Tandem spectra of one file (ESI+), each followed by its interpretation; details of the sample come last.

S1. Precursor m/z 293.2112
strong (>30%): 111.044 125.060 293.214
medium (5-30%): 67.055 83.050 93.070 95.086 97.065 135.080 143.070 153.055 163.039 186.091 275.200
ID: No annotation. Collision energy 27.5.

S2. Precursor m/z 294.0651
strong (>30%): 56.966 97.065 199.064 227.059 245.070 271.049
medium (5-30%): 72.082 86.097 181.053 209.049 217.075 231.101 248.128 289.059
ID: Unknown. Collision energy 27.5.

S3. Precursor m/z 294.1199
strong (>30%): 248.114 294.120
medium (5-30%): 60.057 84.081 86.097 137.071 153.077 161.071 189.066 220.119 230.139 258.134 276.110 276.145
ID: Ion C12H16N5O4+, likely [M+H]+ of C12H15N5O4; structure open. Estimated probability 0.83. Collision energy 27.5.
Peak formulas, by exact mass: 84.081: C5H10N+; 86.097: C5H12N+; 137.071: C7H9N2O+; 153.077: C6H9N4O+; 161.071: C9H9N2O+; 189.066: C10H9N2O2+; 220.119: C10H14N5O+ (loss of C2H2O3); 248.114: C11H14N5O2+ (loss of CH2O2); 276.110: C12H14N5O3+ (loss of H2O); 294.120: C12H16N5O4+ (precursor)

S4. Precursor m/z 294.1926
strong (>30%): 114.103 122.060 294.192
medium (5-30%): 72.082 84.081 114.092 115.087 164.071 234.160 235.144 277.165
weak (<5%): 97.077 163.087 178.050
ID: Ion C14H24N5O2+, likely [M+H]+ of C14H23N5O2; structure open. Estimated probability 0.92. Collision energy 27.5.
Peak formulas, by exact mass: 72.082: C4H10N+; 84.081: C5H10N+; 97.077: C5H9N2+; 114.092: C6H12NO+; 114.103: C5H12N3+; 115.087: C5H11N2O+; 122.060: C7H8NO+; 163.087: C9H11N2O+; 164.071: C9H10NO2+; 234.160: C13H20N3O+ (loss of CH4N2O); 235.144: C13H19N2O2+ (loss of CH5N3); 294.192: C14H24N5O2+ (precursor)

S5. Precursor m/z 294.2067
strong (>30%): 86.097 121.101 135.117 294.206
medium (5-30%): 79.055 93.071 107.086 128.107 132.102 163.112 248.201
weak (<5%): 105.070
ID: Ion formula C17H28NO3+; adduct and structure open. Likely class: Carboxylic acids and derivatives. Estimated probability 0.99. Collision energy 27.5.
Peak formulas, by exact mass: 79.055: C6H7+; 86.097: C5H12N+; 93.071: C7H9+; 107.086: C8H11+; 121.101: C9H13+; 128.107: C7H14NO+; 132.102: C6H14NO2+; 135.117: C10H15+; 163.112: C11H15O+; 248.201: C16H26NO+ (loss of CH2O2); 294.206: C17H28NO3+ (precursor)

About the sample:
Organism listed for the study: Selaginella moellendorffii
Instrument: Q Exactive
Project: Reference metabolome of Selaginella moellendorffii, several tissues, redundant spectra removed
